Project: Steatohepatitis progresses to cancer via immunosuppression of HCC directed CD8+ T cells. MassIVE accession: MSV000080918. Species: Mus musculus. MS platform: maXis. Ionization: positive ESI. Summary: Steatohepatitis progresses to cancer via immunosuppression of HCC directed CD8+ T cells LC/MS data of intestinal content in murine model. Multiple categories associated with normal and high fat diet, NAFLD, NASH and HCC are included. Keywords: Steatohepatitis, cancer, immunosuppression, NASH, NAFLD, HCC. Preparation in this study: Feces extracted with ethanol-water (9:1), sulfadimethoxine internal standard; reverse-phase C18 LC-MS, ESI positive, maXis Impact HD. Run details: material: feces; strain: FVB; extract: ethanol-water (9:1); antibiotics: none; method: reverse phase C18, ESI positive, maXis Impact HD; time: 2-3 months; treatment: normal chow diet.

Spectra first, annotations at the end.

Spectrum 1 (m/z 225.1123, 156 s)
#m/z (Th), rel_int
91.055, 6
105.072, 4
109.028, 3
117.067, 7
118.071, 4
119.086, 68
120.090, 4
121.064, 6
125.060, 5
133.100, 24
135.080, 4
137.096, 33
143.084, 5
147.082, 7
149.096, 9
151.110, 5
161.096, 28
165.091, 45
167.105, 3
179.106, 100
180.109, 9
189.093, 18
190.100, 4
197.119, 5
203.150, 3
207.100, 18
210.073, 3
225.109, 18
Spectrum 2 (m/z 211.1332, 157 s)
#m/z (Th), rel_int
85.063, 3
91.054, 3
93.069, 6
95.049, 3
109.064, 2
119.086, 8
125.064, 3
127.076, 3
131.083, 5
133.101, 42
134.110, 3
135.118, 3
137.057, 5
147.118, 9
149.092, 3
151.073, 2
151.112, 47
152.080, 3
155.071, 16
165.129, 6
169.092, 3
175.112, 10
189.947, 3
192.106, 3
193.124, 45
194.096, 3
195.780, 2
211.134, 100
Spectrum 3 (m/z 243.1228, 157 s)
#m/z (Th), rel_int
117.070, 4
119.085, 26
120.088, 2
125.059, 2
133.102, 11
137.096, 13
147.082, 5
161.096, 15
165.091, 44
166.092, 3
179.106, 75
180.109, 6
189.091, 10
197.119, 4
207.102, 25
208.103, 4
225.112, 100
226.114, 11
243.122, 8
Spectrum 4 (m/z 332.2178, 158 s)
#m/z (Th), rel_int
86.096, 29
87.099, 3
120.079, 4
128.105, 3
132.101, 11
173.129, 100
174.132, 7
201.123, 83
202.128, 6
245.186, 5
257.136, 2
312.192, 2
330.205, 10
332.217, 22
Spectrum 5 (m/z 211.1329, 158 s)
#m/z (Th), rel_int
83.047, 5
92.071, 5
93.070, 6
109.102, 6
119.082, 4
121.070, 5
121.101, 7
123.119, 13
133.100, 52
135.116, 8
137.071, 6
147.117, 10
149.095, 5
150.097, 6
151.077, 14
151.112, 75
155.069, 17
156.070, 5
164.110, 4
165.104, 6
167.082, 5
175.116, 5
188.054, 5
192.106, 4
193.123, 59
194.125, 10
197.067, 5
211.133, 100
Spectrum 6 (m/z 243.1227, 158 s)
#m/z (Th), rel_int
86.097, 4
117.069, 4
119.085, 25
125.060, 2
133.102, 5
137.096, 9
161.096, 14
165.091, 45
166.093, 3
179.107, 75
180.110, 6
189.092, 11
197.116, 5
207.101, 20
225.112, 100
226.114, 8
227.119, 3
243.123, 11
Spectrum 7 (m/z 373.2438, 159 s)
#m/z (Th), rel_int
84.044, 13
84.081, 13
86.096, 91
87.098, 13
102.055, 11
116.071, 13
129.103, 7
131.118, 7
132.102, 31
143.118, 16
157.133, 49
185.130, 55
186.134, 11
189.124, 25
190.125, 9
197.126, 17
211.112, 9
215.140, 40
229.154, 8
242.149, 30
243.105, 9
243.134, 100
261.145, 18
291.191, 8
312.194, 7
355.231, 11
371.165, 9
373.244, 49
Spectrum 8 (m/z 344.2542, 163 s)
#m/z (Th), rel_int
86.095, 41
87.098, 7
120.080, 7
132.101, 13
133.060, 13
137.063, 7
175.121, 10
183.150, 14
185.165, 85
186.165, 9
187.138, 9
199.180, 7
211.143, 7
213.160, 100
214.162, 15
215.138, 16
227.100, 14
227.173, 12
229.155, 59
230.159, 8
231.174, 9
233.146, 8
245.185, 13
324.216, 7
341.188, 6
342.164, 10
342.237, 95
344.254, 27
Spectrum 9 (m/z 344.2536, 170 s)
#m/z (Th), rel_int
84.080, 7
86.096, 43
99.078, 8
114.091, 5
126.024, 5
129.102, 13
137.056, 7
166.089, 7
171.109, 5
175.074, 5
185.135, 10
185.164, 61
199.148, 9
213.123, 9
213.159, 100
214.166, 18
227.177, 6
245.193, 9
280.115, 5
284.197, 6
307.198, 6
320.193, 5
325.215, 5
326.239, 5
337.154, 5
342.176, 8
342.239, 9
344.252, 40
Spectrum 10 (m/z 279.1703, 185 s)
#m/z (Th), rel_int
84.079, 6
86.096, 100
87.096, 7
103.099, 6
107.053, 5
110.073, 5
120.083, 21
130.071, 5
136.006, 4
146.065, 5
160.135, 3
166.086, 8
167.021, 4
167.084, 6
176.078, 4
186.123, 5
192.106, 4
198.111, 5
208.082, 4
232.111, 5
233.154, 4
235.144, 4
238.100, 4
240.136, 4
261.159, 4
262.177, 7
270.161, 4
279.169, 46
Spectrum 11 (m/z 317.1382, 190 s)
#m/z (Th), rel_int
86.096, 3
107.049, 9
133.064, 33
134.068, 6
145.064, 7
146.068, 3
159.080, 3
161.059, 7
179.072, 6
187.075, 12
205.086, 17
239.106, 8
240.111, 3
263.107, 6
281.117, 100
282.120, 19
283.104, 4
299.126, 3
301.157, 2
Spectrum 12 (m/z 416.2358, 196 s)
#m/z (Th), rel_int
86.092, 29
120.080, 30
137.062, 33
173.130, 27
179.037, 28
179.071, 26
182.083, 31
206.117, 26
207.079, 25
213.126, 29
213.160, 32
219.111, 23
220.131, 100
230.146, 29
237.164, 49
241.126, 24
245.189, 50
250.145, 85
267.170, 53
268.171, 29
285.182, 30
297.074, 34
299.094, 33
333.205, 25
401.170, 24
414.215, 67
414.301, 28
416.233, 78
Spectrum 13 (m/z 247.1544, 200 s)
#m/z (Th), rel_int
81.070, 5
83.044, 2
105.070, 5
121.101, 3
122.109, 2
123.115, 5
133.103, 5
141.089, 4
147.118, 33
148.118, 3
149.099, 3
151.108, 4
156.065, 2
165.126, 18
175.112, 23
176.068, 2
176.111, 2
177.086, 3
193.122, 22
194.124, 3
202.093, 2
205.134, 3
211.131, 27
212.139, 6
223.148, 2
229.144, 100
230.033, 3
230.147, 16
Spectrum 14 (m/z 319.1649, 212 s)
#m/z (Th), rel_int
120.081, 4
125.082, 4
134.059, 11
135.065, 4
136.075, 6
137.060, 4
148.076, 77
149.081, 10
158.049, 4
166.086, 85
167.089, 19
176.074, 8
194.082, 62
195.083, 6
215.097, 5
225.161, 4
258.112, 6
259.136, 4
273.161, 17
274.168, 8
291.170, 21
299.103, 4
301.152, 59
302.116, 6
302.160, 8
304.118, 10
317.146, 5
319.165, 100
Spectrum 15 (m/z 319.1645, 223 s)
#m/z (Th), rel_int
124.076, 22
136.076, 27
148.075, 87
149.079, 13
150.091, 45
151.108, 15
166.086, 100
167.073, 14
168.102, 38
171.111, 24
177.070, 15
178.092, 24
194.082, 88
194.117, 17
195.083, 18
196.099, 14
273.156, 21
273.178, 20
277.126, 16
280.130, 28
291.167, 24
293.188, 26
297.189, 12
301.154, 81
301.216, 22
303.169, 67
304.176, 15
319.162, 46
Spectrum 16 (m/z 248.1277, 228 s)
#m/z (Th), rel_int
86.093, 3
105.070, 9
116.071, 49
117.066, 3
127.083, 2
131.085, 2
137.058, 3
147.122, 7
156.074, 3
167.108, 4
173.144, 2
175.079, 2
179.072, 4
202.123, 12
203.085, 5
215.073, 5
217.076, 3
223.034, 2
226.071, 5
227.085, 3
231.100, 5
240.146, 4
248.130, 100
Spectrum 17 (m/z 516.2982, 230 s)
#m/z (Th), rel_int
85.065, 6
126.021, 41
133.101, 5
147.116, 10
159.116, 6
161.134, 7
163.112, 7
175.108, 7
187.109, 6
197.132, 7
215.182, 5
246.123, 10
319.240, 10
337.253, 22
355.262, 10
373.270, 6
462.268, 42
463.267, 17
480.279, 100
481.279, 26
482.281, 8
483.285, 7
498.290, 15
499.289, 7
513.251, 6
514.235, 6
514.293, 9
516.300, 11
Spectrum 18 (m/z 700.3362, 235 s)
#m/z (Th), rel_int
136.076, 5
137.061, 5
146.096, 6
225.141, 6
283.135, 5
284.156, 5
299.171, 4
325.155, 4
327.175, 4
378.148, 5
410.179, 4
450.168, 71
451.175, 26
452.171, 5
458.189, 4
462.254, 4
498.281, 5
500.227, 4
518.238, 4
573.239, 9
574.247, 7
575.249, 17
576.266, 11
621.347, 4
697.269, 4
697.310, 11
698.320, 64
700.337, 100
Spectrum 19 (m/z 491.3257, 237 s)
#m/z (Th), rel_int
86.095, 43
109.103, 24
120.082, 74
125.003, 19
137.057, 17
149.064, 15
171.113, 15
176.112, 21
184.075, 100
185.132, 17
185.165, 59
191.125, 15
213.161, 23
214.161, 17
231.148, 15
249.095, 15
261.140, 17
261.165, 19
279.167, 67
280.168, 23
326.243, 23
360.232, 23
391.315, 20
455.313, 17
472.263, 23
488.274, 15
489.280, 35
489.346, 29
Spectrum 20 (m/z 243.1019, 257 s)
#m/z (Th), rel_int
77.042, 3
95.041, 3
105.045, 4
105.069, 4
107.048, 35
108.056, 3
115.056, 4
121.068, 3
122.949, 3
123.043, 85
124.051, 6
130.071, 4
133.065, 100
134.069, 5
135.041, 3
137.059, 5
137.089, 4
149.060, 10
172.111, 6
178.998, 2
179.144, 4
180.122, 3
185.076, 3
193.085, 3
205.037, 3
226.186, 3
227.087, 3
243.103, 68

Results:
1 (225.1123): The ion is C12H17O4+. Possibly an in-source product of 3.
Annotated peaks: 91.055 C7H7+ (C5H10O4 lost) | 119.086 C9H11+ (C3H6O4 lost) | 121.064 C8H9O+ (C4H8O3 lost) | 125.060 C7H9O2+ (C5H8O2 lost) | 135.080 C9H11O+ (C3H6O3 lost) | 137.096 C9H13O+ (C3H4O3 lost) | 149.096 C10H13O+ (C2H4O3 lost) | 161.096 C11H13O+ (CH2O2 + H2O lost) | 165.091 C10H13O2+ (C2H4O2 lost) | 179.106 C11H15O2+ (CH2O2 lost)
2 (211.1332): Putatively Jasmonic acid (C12H18O3, [M+H]+): CCC=CCC1C(=O)CCC1CC(=O)O.
Annotated peaks: 91.054 C7H7+ (C5H12O3 lost) | 109.064 C7H9O+ (C5H10O2 lost) | 119.086 C9H11+ (C3H8O3 lost) | 133.101 C10H13+ (C2H6O3 lost) | 151.112 C10H15O+ (C2H4O2 lost) | 155.071 C8H11O3+ (C4H8 lost) | 175.112 C12H15O+ (2 H2O lost) | 211.134 C12H19O3+ precursor
3 (243.1228): Likely formula C12H18O5 ([M+H]+, ion C12H19O5+).
Possible structures for C12H18O5 [M+H]+ (probability): 0.10 O=C(O)CCC12CCCCC1(O)OC(=O)CC2 | 0.09 O=C(O)CCC1(CCC(=O)O)CCCCC1=O | 0.07 O=C(O)CCCCC1C(=O)CCC1CC(=O)O (in silico) | 0.05 CC1CCC(CC(=O)O)C(CCC(=O)O)C1=O | 0.04 3-[3-(2-carboxyethyl)-2-oxocyclohexyl]propanoic acid, O=C(O)CCC1CCCC(CCC(=O)O)C1=O | 0.65 none of these
Annotated peaks: 119.085 C9H11+ (C3H8O5 lost) | 133.102 C10H13+ (C2H6O5 lost) | 137.096 C9H13O+ (C3H6O4 lost) | 161.096 C11H13O+ (CH6O4 lost) | 165.091 C10H13O2+ (C2H6O3 lost) | 179.106 C11H15O2+ (CH2O2 + H2O lost) | 189.091 C12H13O2+ (3 H2O lost) | 207.102 C12H15O3+ (2 H2O lost) | 225.112 C12H17O4+ (H2O lost) | 243.122 C12H19O5+ precursor
4 (332.2178): Likely formula C15H29N3O5 ([M+H]+, ion C15H30N3O5+).
Possible structures for C15H29N3O5 [M+H]+ (probability): 0.23 Ser-Leu-Leu, CC(C)CC(NC(=O)C(CC(C)C)NC(=O)C(N)CO)C(=O)O | 0.09 Ser-Leu-Ile, CCC(C)C(NC(=O)C(CC(C)C)NC(=O)C(N)CO)C(=O)O | 0.07 Ser-Ile-Leu, CCC(C)C(NC(=O)C(N)CO)C(=O)NC(CC(C)C)C(=O)O | 0.05 Ser-Ile-Ile, CCC(C)C(NC(=O)C(NC(=O)C(N)CO)C(C)CC)C(=O)O | 0.56 none of these
Annotated peaks: 86.096 C5H12N+ | 132.101 C6H14NO2+ | 173.129 C8H17N2O2+ (C7H13NO3 lost) | 201.123 C9H17N2O3+ (C6H13NO2 lost) | 245.186 C12H25N2O3+ (C3H5NO2 lost) | 332.217 C15H30N3O5+ precursor
5 (211.1329): The ion is C12H19O3+.
Annotated peaks: 93.070 C7H9+ (C5H10O3 lost) | 121.101 C9H13+ (C3H6O3 lost) | 147.117 C11H15+ (CH2O2 + H2O lost) | 149.095 C10H13O+ (C2H6O2 lost) | 151.112 C10H15O+ (C2H4O2 lost) | 193.123 C12H17O2+ (H2O lost) | 211.133 C12H19O3+ precursor
6 (243.1227): Likely formula C12H18O5 ([M+H]+, ion C12H19O5+).
Possible structures for C12H18O5 [M+H]+ (probability): 0.10 O=C(O)CCC12CCCCC1(O)OC(=O)CC2 | 0.09 O=C(O)CCC1(CCC(=O)O)CCCCC1=O | 0.07 O=C(O)CCCCC1C(=O)CCC1CC(=O)O (in silico) | 0.05 CC1CCC(CC(=O)O)C(CCC(=O)O)C1=O | 0.04 3-[3-(2-carboxyethyl)-2-oxocyclohexyl]propanoic acid, O=C(O)CCC1CCCC(CCC(=O)O)C1=O | 0.65 none of these
Annotated peaks: 119.085 C9H11+ (C3H8O5 lost) | 137.096 C9H13O+ (C3H6O4 lost) | 161.096 C11H13O+ (CH6O4 lost) | 165.091 C10H13O2+ (C2H6O3 lost) | 179.107 C11H15O2+ (CH2O2 + H2O lost) | 189.092 C12H13O2+ (3 H2O lost) | 197.116 C11H17O3+ (CH2O2 lost) | 207.101 C12H15O3+ (2 H2O lost) | 225.112 C12H17O4+ (H2O lost) | 243.123 C12H19O5+ precursor
7 (373.2438): Likely formula C17H32N4O5 ([M+H]+, ion C17H33N4O5+).
Annotated peaks: 84.044 C4H6NO+ | 84.081 C5H10N+ | 86.096 C5H12N+ | 102.055 C4H8NO2+ | 116.071 C5H10NO2+ | 129.103 C6H13N2O+ | 131.118 C6H15N2O+ | 132.102 C6H14NO2+ | 143.118 C7H15N2O+ | 157.133 C8H17N2O+ | 189.124 C8H17N2O3+ (C9H16N2O2 lost) | 211.112 C15H15O+ (C2H18N4O4 lost) | 229.154 C11H21N2O3+ (C6H12N2O2 lost) | 242.149 C11H20N3O3+ (C6H13NO2 lost) | 243.134 C11H19N2O4+ (C6H14N2O lost) | 261.145 C11H21N2O5+ (C6H12N2 lost) | 291.191 C13H27N2O5+ (C4H6N2 lost) | 373.244 C17H33N4O5+ precursor
8 (344.2542): Likely formula C17H33N3O4 ([M+H]+, ion C17H34N3O4+).
Annotated peaks: 132.101 C6H14NO2+ | 133.060 C4H9N2O3+ | 185.165 C10H21N2O+ (C7H13NO3 lost) | 199.180 C11H23N2O+ (C6H11NO3 lost) | 213.160 C11H21N2O2+ (C6H13NO2 lost) | 229.155 C11H21N2O3+ (C6H13NO lost) | 231.174 C16H23O+ (CH11N3O3 lost) | 245.185 C12H25N2O3+ (C5H9NO lost) | 344.254 C17H34N3O4+ precursor
9 (344.2536): Likely formula C17H33N3O4 ([M+H]+, ion C17H34N3O4+). Class: Polypeptides.
Annotated peaks: 84.080 C5H10N+ | 86.096 C5H12N+ | 114.091 C6H12NO+ | 129.102 C6H13N2O+ | 137.056 C3H9N2O4+ | 185.164 C10H21N2O+ (C7H13NO3 lost) | 199.148 C15H19+ (C2H15N3O4 lost) | 213.123 C10H17N2O3+ (C7H17NO lost) | 213.159 C11H21N2O2+ (C6H13NO2 lost) | 227.177 C12H23N2O2+ (C5H11NO2 lost) | 284.197 C14H26N3O3+ (C3H8O lost) | 344.252 C17H34N3O4+ precursor
10 (279.1703): Likely formula C15H22N2O3 ([M+H]+, ion C15H23N2O3+).
Possible structures for C15H22N2O3 [M+H]+ (probability): 0.20 H-Leu-Phe-OH, CC(C)CC(N)C(=O)NC(Cc1ccccc1)C(=O)O | 0.04 H-Ile-Phe, CCC(C)C(N)C(=O)NC(Cc1ccccc1)C(=O)O | 0.76 none of these
Annotated peaks: 86.096 C5H12N+ (C10H11NO3 lost) | 166.086 C9H12NO2+ (C6H11NO lost) | 235.144 C13H19N2O2+ (C2H4O lost) | 261.159 C15H21N2O2+ (H2O lost) | 279.169 C15H23N2O3+ precursor
11 (317.1382): Likely formula C18H20O5 ([M+H]+, ion C18H21O5+).
Annotated peaks: 107.049 C7H7O+ | 133.064 C9H9O+ (C9H12O4 lost) | 145.064 C10H9O+ (C8H12O4 lost) | 161.059 C10H9O2+ (C8H12O3 lost) | 187.075 C12H11O2+ (C6H10O3 lost) | 205.086 C12H13O3+ (C6H8O2 lost) | 239.106 C16H15O2+ (C2H6O3 lost) | 263.107 C18H15O2+ (3 H2O lost) | 281.117 C18H17O3+ (2 H2O lost)
12 (416.2358): Unassigned.
13 (247.1544): The ion is C12H23O5+. This ion alone may not settle the call.
Annotated peaks: 81.070 C6H9+ (C6H14O5 lost) | 105.070 C8H9+ (C4H14O5 lost) | 175.112 C12H15O+ (H8O4 lost) | 193.122 C12H17O2+ (3 H2O lost) | 229.144 C12H21O4+ (H2O lost)
14 (319.1649): The ion is C17H23N2O4+.
Annotated peaks: 120.081 C8H10N+ (C9H13NO4 lost) | 134.059 C8H8NO+ (C9H15NO3 lost) | 136.075 C8H10NO+ (C9H13NO3 lost) | 137.060 C8H9O2+ (C9H14N2O2 lost) | 148.076 C9H10NO+ (C8H13NO3 lost) | 166.086 C9H12NO2+ (C8H11NO2 lost) | 194.082 C10H12NO3+ (C7H11NO lost) | 258.112 C15H16NO3+ (C2H7NO lost) | 273.161 C16H21N2O2+ (CH2O2 lost) | 291.170 C16H23N2O3+ (CO lost) | 319.165 C17H23N2O4+ precursor
15 (319.1645): Likely formula C17H22N2O4 ([M+H]+, ion C17H23N2O4+).
Possible structures for C17H22N2O4 [M+H]+ (probability): 0.20 CCc1c(Cc2[nH]c(C(=O)O)c(C)c2CC)[nH]c(C(=O)O)c1C | 0.80 none of these
Annotated peaks: 124.076 C7H10NO+ (C10H13NO3 lost) | 136.076 C8H10NO+ (C9H13NO3 lost) | 148.075 C9H10NO+ (C8H13NO3 lost) | 150.091 C9H12NO+ (C8H11NO3 lost) | 151.108 C5H15N2O3+ (C12H8O lost) | 166.086 C9H12NO2+ (C8H11NO2 lost) | 167.073 C12H9N+• | 168.102 C9H14NO2+ (C8H9NO2 lost) | 177.070 C14H9+ (C3H14N2O4 lost) | 194.082 C10H12NO3+ (C7H11NO lost) | 194.117 C11H16NO2+ (C6H7NO2 lost) | 196.099 C13H12N2+• | 301.154 C17H21N2O3+ (H2O lost) | 319.162 C17H23N2O4+ precursor
16 (248.1277): Likely formula C14H17NO3 ([M+H]+, ion C14H18NO3+). Class: Carboxylic acids and derivatives.
Annotated peaks: 105.070 C8H9+ (C6H9NO3 lost) | 116.071 C5H10NO2+ (C9H8O lost) | 131.085 C10H11+ (C4H7NO3 lost) | 167.108 C10H15O2+ (C4H3NO lost) | 202.123 C13H16NO+ (CH2O2 lost) | 248.130 C14H18NO3+ precursor
17 (516.2982): [M+H]+ of C26H45NO7S. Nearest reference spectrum taurohyocholic acid, CC(CCC(=O)NCCS(=O)(=O)O)C1CCC2C3C(O)C(O)C4CC(O)CCC4(C)C3CCC12C; the fit is partial, so an isomer is as likely.
Annotated peaks: 126.021 C2H8NO3S+ | 319.240 C24H31+ (C2H15NO7S lost) | 337.253 C24H33O+ (C2H13NO6S lost) | 355.262 C24H35O2+ (C2H11NO5S lost) | 462.268 C26H40NO4S+ (3 H2O lost) | 480.279 C26H42NO5S+ (2 H2O lost) | 498.290 C26H44NO6S+ (H2O lost)
18 (700.3362): C36H43FN9O5+ fits the precursor and fragments; [M+H]+ of C36H42FN9O5. Structure not assigned.
Annotated peaks: 136.076 C8H10NO+ | 137.061 C5H10FO3+ | 146.096 C10H12N+ | 284.156 C17H19FN3+ | 500.227 C28H30N5O4+ | 576.266 C28H34N9O5+ (C8H9F lost) | 700.337 C36H43FN9O5+ precursor
19 (491.3257): Unknown.
20 (243.1019): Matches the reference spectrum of Equol. Formula C15H14O3, ion [M+H]+, structure Oc1ccc(C2COc3cc(O)ccc3C2)cc1.
Annotated peaks: 105.069 C8H9+ (C7H6O3 lost) | 107.048 C7H7O+ hydroxybenzyl | 123.043 C7H7O2+ (C8H8O lost) | 133.065 C9H9O+ (C6H6O2 lost) | 137.059 C8H9O2+ (C7H6O lost) | 149.060 C9H9O2+ (C6H6O lost) | 243.103 C15H15O3+ precursor
